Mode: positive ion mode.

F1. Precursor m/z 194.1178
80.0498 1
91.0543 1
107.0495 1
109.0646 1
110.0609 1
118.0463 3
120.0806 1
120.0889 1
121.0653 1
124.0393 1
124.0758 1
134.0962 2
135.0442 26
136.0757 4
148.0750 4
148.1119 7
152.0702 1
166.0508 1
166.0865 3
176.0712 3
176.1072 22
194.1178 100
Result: Ion C11H16NO2+, likely [M+H]+ of C11H15NO2; structure open. Confidence 0.82. RT 51 s.
Peak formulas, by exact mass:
- 80.0498: C5H6N+ (loss of C6H10O2)
- 107.0495: C7H7O+ (loss of C4H9NO)
- 134.0962: C9H12N+ (loss of C2H4O2)
- 135.0442: C8H7O2+ (loss of C3H9N)
- 136.0757: C8H10NO+ (loss of C3H6O)
- 148.0750: C9H10NO+ (loss of C2H6O)
- 148.1119: C10H14N+ (loss of CH2O2)
- 152.0702: C8H10NO2+ (loss of C3H6)
- 166.0865: C9H12NO2+ (loss of C2H4)
- 176.1072: C11H14NO+ (loss of H2O)
- 194.1178: C11H16NO2+ (precursor)
Ranked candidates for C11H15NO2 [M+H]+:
- 2-phenyl-2-(propylamino)acetic acid, CCCNC(C(=O)O)c1ccccc1 (13%)
- 2-phenyl-2-(trimethylazaniumyl)acetate, C[N+](C)(C)C(C(=O)[O-])c1ccccc1 (7%)
- not listed (80%)

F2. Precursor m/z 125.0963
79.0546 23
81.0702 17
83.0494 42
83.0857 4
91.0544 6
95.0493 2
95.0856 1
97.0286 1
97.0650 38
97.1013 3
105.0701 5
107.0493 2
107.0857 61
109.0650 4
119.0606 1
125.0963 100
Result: Ion formula C8H13O+; adduct and structure open. Class: Organooxygen compounds. May be an in-source fragment. Confidence 1.00. RT 47 s.
Peak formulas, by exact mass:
- 79.0546: C6H7+ (loss of C2H6O)
- 81.0702: C6H9+ (loss of C2H4O)
- 83.0494: C5H7O+ (loss of C3H6)
- 83.0857: C6H11+ (loss of C2H2O)
- 91.0544: C7H7+ (loss of CH6O)
- 97.0650: C6H9O+ (loss of C2H4)
- 97.1013: C7H13+ (loss of CO)
- 107.0857: C8H11+ (loss of H2O)
- 109.0650: C7H9O+ (loss of CH4)
- 125.0963: C8H13O+ (precursor)

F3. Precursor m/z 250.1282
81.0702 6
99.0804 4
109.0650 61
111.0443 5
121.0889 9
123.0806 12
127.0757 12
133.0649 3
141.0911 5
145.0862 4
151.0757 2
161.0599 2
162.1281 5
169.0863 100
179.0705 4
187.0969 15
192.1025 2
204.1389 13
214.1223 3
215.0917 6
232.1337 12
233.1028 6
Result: Ion C10H20NO6+, likely [M+NH4]+ of C10H16O6; structure open. Confidence 0.95. RT 50 s.
Peak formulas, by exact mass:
- 81.0702: C6H9+ (loss of C4H11NO6)
- 109.0650: C7H9O+ (loss of C3H11NO5)
- 111.0443: C6H7O2+ (loss of C4H13NO4)
- 127.0757: C7H11O2+ (loss of C3H9NO4)
- 141.0911: C8H13O2+ (loss of C2H7NO4)
- 169.0863: C9H13O3+ (loss of CH7NO3)
- 187.0969: C9H15O4+ (loss of CH5NO2)
- 215.0917: C10H15O5+ (loss of H2O + NH3)
- 233.1028: C10H17O6+ (loss of NH3)

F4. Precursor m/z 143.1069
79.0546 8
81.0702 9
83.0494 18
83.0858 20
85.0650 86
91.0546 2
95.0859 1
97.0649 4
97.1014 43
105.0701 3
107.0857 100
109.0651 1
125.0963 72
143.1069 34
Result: Ion C8H15O2+, likely [M+H]+ of C8H14O2; structure open. Confidence 0.80. RT 51 s.
Peak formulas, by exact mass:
- 79.0546: C6H7+ (loss of C2H8O2)
- 81.0702: C6H9+ (loss of C2H6O2)
- 83.0494: C5H7O+ (loss of C3H8O)
- 83.0858: C6H11+ (loss of C2H4O2)
- 85.0650: C5H9O+ (loss of C3H6O)
- 97.1014: C7H13+ (loss of CH2O2)
- 107.0857: C8H11+ (loss of 2 H2O)
- 125.0963: C8H13O+ (loss of H2O)
- 143.1069: C8H15O2+ (precursor)

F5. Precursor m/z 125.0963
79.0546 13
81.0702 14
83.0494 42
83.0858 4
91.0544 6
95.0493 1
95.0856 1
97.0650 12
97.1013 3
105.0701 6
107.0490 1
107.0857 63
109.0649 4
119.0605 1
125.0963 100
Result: Ion formula C8H13O+; adduct and structure open. Class: Organooxygen compounds. May be an in-source fragment. Confidence 1.00. RT 53 s.
Peak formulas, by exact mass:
- 79.0546: C6H7+ (loss of C2H6O)
- 81.0702: C6H9+ (loss of C2H4O)
- 83.0494: C5H7O+ (loss of C3H6)
- 83.0858: C6H11+ (loss of C2H2O)
- 91.0544: C7H7+ (loss of CH6O)
- 97.0650: C6H9O+ (loss of C2H4)
- 97.1013: C7H13+ (loss of CO)
- 107.0857: C8H11+ (loss of H2O)
- 109.0649: C7H9O+ (loss of CH4)
- 125.0963: C8H13O+ (precursor)

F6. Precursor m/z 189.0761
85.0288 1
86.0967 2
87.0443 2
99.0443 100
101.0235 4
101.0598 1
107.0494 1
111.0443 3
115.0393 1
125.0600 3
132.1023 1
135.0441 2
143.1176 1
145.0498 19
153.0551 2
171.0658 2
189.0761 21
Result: Best ion formula, uncertain: C8H13O5+. Confidence 0.76. RT 34 s.
Peak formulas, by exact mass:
- 99.0443: C5H7O2+ (loss of C3H6O3)
- 101.0235: C4H5O3+ (loss of C4H8O2)
- 145.0498: C6H9O4+ (loss of C2H4O)
- 189.0761: C8H13O5+ (precursor)
Ranked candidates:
- 1,4,7-trioxacycloundecane-8,11-dione, O=C1CCC(=O)OCCOCCO1 as [M+H]+ (30%)
- bis(2-hydroxyethyl) butanedioate, O=C(CCC(=O)OCCO)OCCO as [M+H-H2O]+ (9%)
- not listed (61%)

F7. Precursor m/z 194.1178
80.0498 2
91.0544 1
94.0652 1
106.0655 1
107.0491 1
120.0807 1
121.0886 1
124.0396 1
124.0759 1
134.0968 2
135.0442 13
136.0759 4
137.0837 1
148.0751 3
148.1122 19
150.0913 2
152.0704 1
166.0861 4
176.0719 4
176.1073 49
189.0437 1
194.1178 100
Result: Ion formula C11H16NO2+; adduct and structure open. Confidence 0.99. RT 44 s.
Peak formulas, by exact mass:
- 135.0442: C8H7O2+ (loss of C3H9N)
- 136.0759: C8H10NO+ (loss of C3H6O)
- 148.0751: C9H10NO+ (loss of C2H6O)
- 148.1122: C10H14N+ (loss of CH2O2)
- 166.0861: C9H12NO2+ (loss of C2H4)
- 176.1073: C11H14NO+ (loss of H2O)
- 194.1178: C11H16NO2+ (precursor)

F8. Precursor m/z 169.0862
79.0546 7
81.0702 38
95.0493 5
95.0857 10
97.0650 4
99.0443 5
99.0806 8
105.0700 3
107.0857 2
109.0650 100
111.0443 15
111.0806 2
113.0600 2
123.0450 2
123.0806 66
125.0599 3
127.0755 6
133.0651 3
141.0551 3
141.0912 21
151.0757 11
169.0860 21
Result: Ion formula C9H13O3+; adduct and structure open. Confidence 1.00. RT 48 s.
Peak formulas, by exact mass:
- 79.0546: C6H7+ (loss of C3H6O3)
- 81.0702: C6H9+ (loss of C3H4O3)
- 95.0493: C6H7O+ (loss of C3H6O2)
- 95.0857: C7H11+ (loss of C2H2O3)
- 97.0650: C6H9O+ (loss of C3H4O2)
- 99.0443: C5H7O2+ (loss of C4H6O)
- 99.0806: C6H11O+ (loss of C3H2O2)
- 109.0650: C7H9O+ (loss of C2H4O2)
- 111.0443: C6H7O2+ (loss of C3H6O)
- 127.0755: C7H11O2+ (loss of C2H2O)
- 141.0912: C8H13O2+ (loss of CO)
- 151.0757: C9H11O2+ (loss of H2O)
- 169.0860: C9H13O3+ (precursor)

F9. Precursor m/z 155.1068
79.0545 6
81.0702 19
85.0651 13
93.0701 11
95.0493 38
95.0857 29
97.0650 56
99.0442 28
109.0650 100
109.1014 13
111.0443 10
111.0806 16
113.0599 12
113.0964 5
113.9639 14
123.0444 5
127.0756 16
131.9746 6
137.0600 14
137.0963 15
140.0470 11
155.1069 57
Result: Ion C9H15O2+, likely [M+H]+ of C9H14O2; structure open. Confidence 0.85. RT 50 s.
Peak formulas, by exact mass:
- 79.0545: C6H7+ (loss of C3H8O2)
- 81.0702: C6H9+ (loss of C3H6O2)
- 85.0651: C5H9O+ (loss of C4H6O)
- 93.0701: C7H9+ (loss of C2H6O2)
- 95.0493: C6H7O+ (loss of C3H8O)
- 95.0857: C7H11+ (loss of C2H4O2)
- 97.0650: C6H9O+ (loss of C3H6O)
- 99.0442: C5H7O2+ (loss of C4H8)
- 109.0650: C7H9O+ (loss of C2H6O)
- 109.1014: C8H13+ (loss of CH2O2)
- 111.0443: C6H7O2+ (loss of C3H8)
- 111.0806: C7H11O+ (loss of C2H4O)
- 113.0599: C6H9O2+ (loss of C3H6)
- 113.0964: C7H13O+ (loss of C2H2O)
- 127.0756: C7H11O2+ (loss of C2H4)
- 137.0963: C9H13O+ (loss of H2O)
- 155.1069: C9H15O2+ (precursor)

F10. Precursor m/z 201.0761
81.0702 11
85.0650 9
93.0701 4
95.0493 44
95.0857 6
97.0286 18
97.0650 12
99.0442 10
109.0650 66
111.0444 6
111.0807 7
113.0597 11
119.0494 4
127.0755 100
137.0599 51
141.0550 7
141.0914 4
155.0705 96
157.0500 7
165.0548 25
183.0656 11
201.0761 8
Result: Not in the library, but it fragments like Hydroxyphenyllactic acid (O=C(O)C(O)Cc1ccc(O)cc1) offset by +18.0106 = +H2O. That gives C9H13O5+. The link is tentative. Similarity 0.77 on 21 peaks. RT 43 s.
Peak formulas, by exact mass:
- 81.0702: C6H9+ (loss of C3H4O5)
- 85.0650: C5H9O+ (loss of C4H4O4)
- 93.0701: C7H9+ (loss of C2H4O5)
- 95.0493: C6H7O+ (loss of C3H6O4)
- 95.0857: C7H11+ (loss of C2H2O5)
- 97.0650: C6H9O+ (loss of C3H4O4)
- 109.0650: C7H9O+ (loss of C2H4O4)
- 111.0807: C7H11O+ (loss of C2H2O4)
- 113.0597: C6H9O2+ (loss of C3H4O3)
- 119.0494: C8H7O+ (loss of CH6O4)
- 127.0755: C7H11O2+ (loss of C2H2O3)
- 137.0599: C8H9O2+ (loss of CH2O2 + H2O)
- 141.0550: C7H9O3+ (loss of C2H4O2)
- 155.0705: C8H11O3+ (loss of CH2O2)
- 165.0548: C9H9O3+ (loss of 2 H2O)
- 183.0656: C9H11O4+ (loss of H2O)
- 201.0761: C9H13O5+ (precursor)

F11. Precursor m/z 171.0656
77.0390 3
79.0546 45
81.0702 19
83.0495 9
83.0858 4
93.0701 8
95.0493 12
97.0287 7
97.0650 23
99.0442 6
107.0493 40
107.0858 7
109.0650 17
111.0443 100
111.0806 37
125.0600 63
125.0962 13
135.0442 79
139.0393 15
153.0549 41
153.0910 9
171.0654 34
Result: Ion formula C8H11O4+; adduct and structure open. Confidence 1.00. RT 41 s.
Peak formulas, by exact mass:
- 79.0546: C6H7+ (loss of C2H4O4)
- 81.0702: C6H9+ (loss of C2H2O4)
- 83.0495: C5H7O+ (loss of C3H4O3)
- 93.0701: C7H9+ (loss of CH2O4)
- 95.0493: C6H7O+ (loss of C2H4O3)
- 97.0287: C5H5O2+ (loss of C3H6O2)
- 97.0650: C6H9O+ (loss of C2H2O3)
- 99.0442: C5H7O2+ (loss of C3H4O2)
- 107.0493: C7H7O+ (loss of CH2O2 + H2O)
- 109.0650: C7H9O+ (loss of CH2O3)
- 111.0443: C6H7O2+ (loss of C2H4O2)
- 125.0600: C7H9O2+ (loss of CH2O2)
- 135.0442: C8H7O2+ (loss of 2 H2O)
- 139.0393: C7H7O3+ (loss of CH4O)
- 153.0549: C8H9O3+ (loss of H2O)
- 171.0654: C8H11O4+ (precursor)

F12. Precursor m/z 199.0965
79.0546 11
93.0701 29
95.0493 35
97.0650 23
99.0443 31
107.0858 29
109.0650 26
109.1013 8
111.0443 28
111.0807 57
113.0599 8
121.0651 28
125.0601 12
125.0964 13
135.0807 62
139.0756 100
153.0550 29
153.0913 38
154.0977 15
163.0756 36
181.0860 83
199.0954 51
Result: Ion formula C10H15O4+; adduct and structure open. Confidence 1.00. RT 38 s.
Peak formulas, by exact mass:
- 79.0546: C6H7+ (loss of C4H8O4)
- 93.0701: C7H9+ (loss of C3H6O4)
- 95.0493: C6H7O+ (loss of C4H8O3)
- 97.0650: C6H9O+ (loss of C4H6O3)
- 99.0443: C5H7O2+ (loss of C5H8O2)
- 107.0858: C8H11+ (loss of C2H4O4)
- 109.0650: C7H9O+ (loss of C3H6O3)
- 109.1013: C8H13+ (loss of C2H2O4)
- 111.0443: C6H7O2+ (loss of C4H8O2)
- 111.0807: C7H11O+ (loss of C3H4O3)
- 113.0599: C6H9O2+ (loss of C4H6O2)
- 121.0651: C8H9O+ (loss of C2H6O3)
- 125.0601: C7H9O2+ (loss of C3H6O2)
- 125.0964: C8H13O+ (loss of C2H2O3)
- 135.0807: C9H11O+ (loss of CH2O2 + H2O)
- 139.0756: C8H11O2+ (loss of C2H4O2)
- 153.0550: C8H9O3+ (loss of C2H6O)
- 153.0913: C9H13O2+ (loss of CH2O2)
- 163.0756: C10H11O2+ (loss of 2 H2O)
- 181.0860: C10H13O3+ (loss of H2O)
- 199.0954: C10H15O4+ (precursor)

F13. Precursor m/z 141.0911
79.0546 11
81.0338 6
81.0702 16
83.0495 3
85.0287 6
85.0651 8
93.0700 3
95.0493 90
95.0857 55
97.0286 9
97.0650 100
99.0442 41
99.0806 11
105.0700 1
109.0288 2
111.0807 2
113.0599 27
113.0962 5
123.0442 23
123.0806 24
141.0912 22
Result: Ion formula C8H13O2+; adduct and structure open. Confidence 1.00. RT 45 s.
Peak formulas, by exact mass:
- 79.0546: C6H7+ (loss of C2H6O2)
- 81.0338: C5H5O+ (loss of C3H8O)
- 81.0702: C6H9+ (loss of C2H4O2)
- 85.0287: C4H5O2+ (loss of C4H8)
- 85.0651: C5H9O+ (loss of C3H4O)
- 95.0493: C6H7O+ (loss of C2H6O)
- 95.0857: C7H11+ (loss of CH2O2)
- 97.0286: C5H5O2+ (loss of C3H8)
- 97.0650: C6H9O+ (loss of C2H4O)
- 99.0442: C5H7O2+ (loss of C3H6)
- 99.0806: C6H11O+ (loss of C2H2O)
- 113.0599: C6H9O2+ (loss of C2H4)
- 113.0962: C7H13O+ (loss of CO)
- 141.0912: C8H13O2+ (precursor)

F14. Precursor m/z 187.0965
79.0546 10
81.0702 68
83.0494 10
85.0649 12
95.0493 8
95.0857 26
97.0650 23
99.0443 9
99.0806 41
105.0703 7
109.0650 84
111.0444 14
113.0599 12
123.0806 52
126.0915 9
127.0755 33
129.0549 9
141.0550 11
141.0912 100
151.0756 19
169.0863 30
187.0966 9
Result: Ion formula C9H15O4+; adduct and structure open. Confidence 1.00. RT 49 s.
Peak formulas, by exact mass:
- 79.0546: C6H7+ (loss of C3H8O4)
- 81.0702: C6H9+ (loss of C3H6O4)
- 83.0494: C5H7O+ (loss of C4H8O3)
- 85.0649: C5H9O+ (loss of C4H6O3)
- 95.0493: C6H7O+ (loss of C3H8O3)
- 95.0857: C7H11+ (loss of C2H4O4)
- 97.0650: C6H9O+ (loss of C3H6O3)
- 99.0443: C5H7O2+ (loss of C4H8O2)
- 99.0806: C6H11O+ (loss of C3H4O3)
- 105.0703: C8H9+ (loss of CH6O4)
- 109.0650: C7H9O+ (loss of C2H6O3)
- 111.0444: C6H7O2+ (loss of C3H8O2)
- 113.0599: C6H9O2+ (loss of C3H6O2)
- 127.0755: C7H11O2+ (loss of C2H4O2)
- 129.0549: C6H9O3+ (loss of C3H6O)
- 141.0550: C7H9O3+ (loss of C2H6O)
- 141.0912: C8H13O2+ (loss of CH2O2)
- 151.0756: C9H11O2+ (loss of 2 H2O)
- 169.0863: C9H13O3+ (loss of H2O)
- 187.0966: C9H15O4+ (precursor)

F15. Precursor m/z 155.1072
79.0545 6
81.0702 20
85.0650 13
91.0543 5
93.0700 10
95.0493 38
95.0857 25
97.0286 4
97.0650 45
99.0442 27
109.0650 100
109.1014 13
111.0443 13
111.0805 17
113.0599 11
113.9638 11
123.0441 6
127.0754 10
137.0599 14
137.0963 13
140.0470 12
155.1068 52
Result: Ion C9H15O2+, likely [M+H]+ of C9H14O2; structure open. Confidence 0.85. RT 55 s.
Peak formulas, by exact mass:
- 79.0545: C6H7+ (loss of C3H8O2)
- 81.0702: C6H9+ (loss of C3H6O2)
- 85.0650: C5H9O+ (loss of C4H6O)
- 91.0543: C7H7+ (loss of C2H8O2)
- 93.0700: C7H9+ (loss of C2H6O2)
- 95.0493: C6H7O+ (loss of C3H8O)
- 95.0857: C7H11+ (loss of C2H4O2)
- 97.0286: C5H5O2+ (loss of C4H10)
- 97.0650: C6H9O+ (loss of C3H6O)
- 99.0442: C5H7O2+ (loss of C4H8)
- 109.0650: C7H9O+ (loss of C2H6O)
- 109.1014: C8H13+ (loss of CH2O2)
- 111.0443: C6H7O2+ (loss of C3H8)
- 111.0805: C7H11O+ (loss of C2H4O)
- 113.0599: C6H9O2+ (loss of C3H6)
- 127.0754: C7H11O2+ (loss of C2H4)
- 137.0963: C9H13O+ (loss of H2O)
- 155.1068: C9H15O2+ (precursor)

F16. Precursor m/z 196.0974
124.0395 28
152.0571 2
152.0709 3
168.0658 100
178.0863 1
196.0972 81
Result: Ion C10H14NO3+, likely [M]+ of C10H14NO3; structure open. Confidence 0.84. RT 26 s.
Peak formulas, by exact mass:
- 124.0395: C6H6NO2+ (loss of C4H8O)
- 168.0658: C8H10NO3+ (loss of C2H4)
- 196.0972: C10H14NO3+ (precursor)
Ranked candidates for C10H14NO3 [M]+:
- CCOC(=O)c1ccc[n+](CCO)c1 (in silico) (17%)
- CCOC(=O)c1cc[n+](CCO)cc1 (in silico) (4%)
- not listed (79%)

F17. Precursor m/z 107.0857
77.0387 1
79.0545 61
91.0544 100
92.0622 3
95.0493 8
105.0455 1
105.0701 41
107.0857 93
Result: Ion formula C8H11+; adduct and structure open. Confidence 1.00. RT 48 s.
Peak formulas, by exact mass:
- 79.0545: C6H7+ (loss of C2H4)
- 91.0544: C7H7+ (loss of CH4)
- 107.0857: C8H11+ (precursor)

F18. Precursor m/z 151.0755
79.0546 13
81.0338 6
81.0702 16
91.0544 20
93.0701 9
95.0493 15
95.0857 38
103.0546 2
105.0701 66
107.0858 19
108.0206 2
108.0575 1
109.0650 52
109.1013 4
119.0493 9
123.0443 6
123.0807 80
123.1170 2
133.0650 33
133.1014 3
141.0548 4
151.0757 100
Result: Ion formula C9H11O2+; adduct and structure open. Confidence 1.00. RT 52 s.
Peak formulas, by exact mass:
- 79.0546: C6H7+ (loss of C3H4O2)
- 81.0338: C5H5O+ (loss of C4H6O)
- 81.0702: C6H9+ (loss of C3H2O2)
- 91.0544: C7H7+ (loss of C2H4O2)
- 93.0701: C7H9+ (loss of C2H2O2)
- 95.0493: C6H7O+ (loss of C3H4O)
- 95.0857: C7H11+ (loss of C2O2)
- 105.0701: C8H9+ (loss of CH2O2)
- 107.0858: C8H11+ (loss of CO2)
- 109.0650: C7H9O+ (loss of C2H2O)
- 119.0493: C8H7O+ (loss of CH4O)
- 123.0443: C7H7O2+ (loss of C2H4)
- 133.0650: C9H9O+ (loss of H2O)
- 151.0757: C9H11O2+ (precursor)

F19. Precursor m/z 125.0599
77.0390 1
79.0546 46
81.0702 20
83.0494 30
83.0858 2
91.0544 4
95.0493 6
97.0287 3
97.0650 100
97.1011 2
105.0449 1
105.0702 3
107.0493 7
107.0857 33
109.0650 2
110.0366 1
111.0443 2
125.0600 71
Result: Ion C7H9O2+, likely [M+H]+ of C7H8O2; structure open. Class: Phenols. Confidence 0.92. RT 45 s.
Peak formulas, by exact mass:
- 79.0546: C6H7+ (loss of CH2O2)
- 81.0702: C6H9+ (loss of CO2)
- 83.0494: C5H7O+ (loss of C2H2O)
- 95.0493: C6H7O+ (loss of CH2O)
- 97.0650: C6H9O+ (loss of CO)
- 107.0493: C7H7O+ (loss of H2O)
- 125.0600: C7H9O2+ (precursor)
Ranked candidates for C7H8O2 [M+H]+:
- Guaiacol, COc1ccccc1O (23%)
- 3-methoxyphenol, COc1cccc(O)c1 (6%)
- 4-Methoxyphenol, COc1ccc(O)cc1 (6%)
- Methylhydroquinone, Cc1cc(O)ccc1O (5%)
- not listed (60%)

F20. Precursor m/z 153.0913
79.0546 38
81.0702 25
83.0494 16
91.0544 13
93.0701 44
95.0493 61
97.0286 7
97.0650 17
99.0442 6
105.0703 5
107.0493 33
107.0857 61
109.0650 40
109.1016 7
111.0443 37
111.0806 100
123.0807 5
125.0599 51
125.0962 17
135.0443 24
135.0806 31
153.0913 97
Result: Ion formula C9H13O2+; adduct and structure open. Confidence 1.00. RT 41 s.
Peak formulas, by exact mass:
- 79.0546: C6H7+ (loss of C3H6O2)
- 81.0702: C6H9+ (loss of C3H4O2)
- 83.0494: C5H7O+ (loss of C4H6O)
- 91.0544: C7H7+ (loss of C2H6O2)
- 93.0701: C7H9+ (loss of C2H4O2)
- 95.0493: C6H7O+ (loss of C3H6O)
- 97.0286: C5H5O2+ (loss of C4H8)
- 97.0650: C6H9O+ (loss of C3H4O)
- 99.0442: C5H7O2+ (loss of C4H6)
- 105.0703: C8H9+ (loss of CH4O2)
- 107.0493: C7H7O+ (loss of C2H6O)
- 107.0857: C8H11+ (loss of CH2O2)
- 109.0650: C7H9O+ (loss of C2H4O)
- 109.1016: C8H13+ (loss of CO2)
- 111.0443: C6H7O2+ (loss of C3H6)
- 111.0806: C7H11O+ (loss of C2H2O)
- 125.0599: C7H9O2+ (loss of C2H4)
- 125.0962: C8H13O+ (loss of CO)
- 135.0806: C9H11O+ (loss of H2O)
- 153.0913: C9H13O2+ (precursor)

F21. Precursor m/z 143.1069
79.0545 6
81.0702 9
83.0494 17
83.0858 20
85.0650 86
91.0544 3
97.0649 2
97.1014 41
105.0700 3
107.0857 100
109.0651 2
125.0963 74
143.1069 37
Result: Ion C8H15O2+, likely [M+H]+ of C8H14O2; structure open. Confidence 0.80. RT 56 s.
Peak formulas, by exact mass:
- 79.0545: C6H7+ (loss of C2H8O2)
- 81.0702: C6H9+ (loss of C2H6O2)
- 83.0494: C5H7O+ (loss of C3H8O)
- 83.0858: C6H11+ (loss of C2H4O2)
- 85.0650: C5H9O+ (loss of C3H6O)
- 97.1014: C7H13+ (loss of CH2O2)
- 107.0857: C8H11+ (loss of 2 H2O)
- 125.0963: C8H13O+ (loss of H2O)
- 143.1069: C8H15O2+ (precursor)

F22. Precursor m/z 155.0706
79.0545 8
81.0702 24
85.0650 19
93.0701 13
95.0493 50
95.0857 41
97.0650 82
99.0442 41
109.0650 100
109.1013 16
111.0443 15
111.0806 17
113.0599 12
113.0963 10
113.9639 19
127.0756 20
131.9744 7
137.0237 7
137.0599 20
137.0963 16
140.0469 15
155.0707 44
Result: Ion formula C8H11O3+; adduct and structure open. Confidence 0.99. RT 47 s.
Peak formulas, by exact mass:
- 79.0545: C6H7+ (loss of C2H4O3)
- 81.0702: C6H9+ (loss of C2H2O3)
- 85.0650: C5H9O+ (loss of C3H2O2)
- 93.0701: C7H9+ (loss of CH2O3)
- 95.0493: C6H7O+ (loss of C2H4O2)
- 97.0650: C6H9O+ (loss of C2H2O2)
- 99.0442: C5H7O2+ (loss of C3H4O)
- 109.0650: C7H9O+ (loss of CH2O2)
- 111.0443: C6H7O2+ (loss of C2H4O)
- 111.0806: C7H11O+ (loss of CO2)
- 113.0599: C6H9O2+ (loss of C2H2O)
- 127.0756: C7H11O2+ (loss of CO)
- 137.0599: C8H9O2+ (loss of H2O)
- 140.0469: C7H8O3+•
- 155.0707: C8H11O3+ (precursor)

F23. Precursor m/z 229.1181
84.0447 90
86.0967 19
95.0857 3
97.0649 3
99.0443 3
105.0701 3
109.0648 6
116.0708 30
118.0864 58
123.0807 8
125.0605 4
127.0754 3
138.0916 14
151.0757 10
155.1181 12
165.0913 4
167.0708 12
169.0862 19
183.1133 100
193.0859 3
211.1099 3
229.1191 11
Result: C10H16N2O4, [M+H]+: Pyroglutamylvaline or an isomer (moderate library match). CC(C)C(NC(=O)C1CCC(=O)N1)C(=O)O. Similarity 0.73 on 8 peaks. RT 47 s.
Peak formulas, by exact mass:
- 84.0447: C4H6NO+ (loss of C6H11NO3)
- 86.0967: C5H12N+ (loss of C5H5NO4)
- 116.0708: C5H10NO2+ (loss of C5H7NO2)
- 118.0864: C5H12NO2+ (loss of C5H5NO2)
- 138.0916: C8H12NO+ (loss of C2H5NO3)
- 155.1181: C8H15N2O+ (loss of C2H2O3)
- 183.1133: C9H15N2O2+ (loss of CH2O2)
- 229.1191: C10H17N2O4+ (precursor)

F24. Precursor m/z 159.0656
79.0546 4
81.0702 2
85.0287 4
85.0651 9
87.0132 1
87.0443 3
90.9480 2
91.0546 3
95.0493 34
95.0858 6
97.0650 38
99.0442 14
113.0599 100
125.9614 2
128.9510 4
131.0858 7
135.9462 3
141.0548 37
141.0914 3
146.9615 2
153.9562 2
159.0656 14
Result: Ion formula C7H11O4+; adduct and structure open. Confidence 1.00. RT 43 s.
Peak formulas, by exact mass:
- 79.0546: C6H7+ (loss of CH4O4)
- 85.0287: C4H5O2+ (loss of C3H6O2)
- 85.0651: C5H9O+ (loss of C2H2O3)
- 95.0493: C6H7O+ (loss of CH2O2 + H2O)
- 97.0650: C6H9O+ (loss of CH2O3)
- 99.0442: C5H7O2+ (loss of C2H4O2)
- 113.0599: C6H9O2+ (loss of CH2O2)
- 141.0548: C7H9O3+ (loss of H2O)
- 159.0656: C7H11O4+ (precursor)

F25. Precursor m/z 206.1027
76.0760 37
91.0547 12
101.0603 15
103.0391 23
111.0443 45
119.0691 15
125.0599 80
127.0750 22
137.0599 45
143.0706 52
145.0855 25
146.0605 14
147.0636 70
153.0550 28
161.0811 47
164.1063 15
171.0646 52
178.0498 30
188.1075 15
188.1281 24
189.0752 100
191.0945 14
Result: Ion formula C8H16NO5+; adduct and structure open. Confidence 0.93. RT 53 s.
Peak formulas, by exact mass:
- 91.0547: C7H7+ (loss of CH9NO5)
- 101.0603: C5H9O2+ (loss of C3H7NO3)
- 103.0391: C4H7O3+ (loss of C4H9NO2)
- 111.0443: C6H7O2+ (loss of C2H9NO3)
- 125.0599: C7H9O2+ (loss of CH7NO3)
- 127.0750: C7H11O2+ (loss of CH5NO3)
- 143.0706: C7H11O3+ (loss of CH5NO2)
- 145.0855: C7H13O3+ (loss of CH3NO2)
- 153.0550: C8H9O3+ (loss of 2 H2O + NH3)
- 161.0811: C7H13O4+ (loss of CH3NO)
- 171.0646: C8H11O4+ (loss of H2O + NH3)
- 189.0752: C8H13O5+ (loss of NH3)

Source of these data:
Study organism: Homo sapiens
Mass spectrometer: Q Exactive
Extract: ethanol
Material: surface swab
Setting: house
Study: Homechem LCMS data
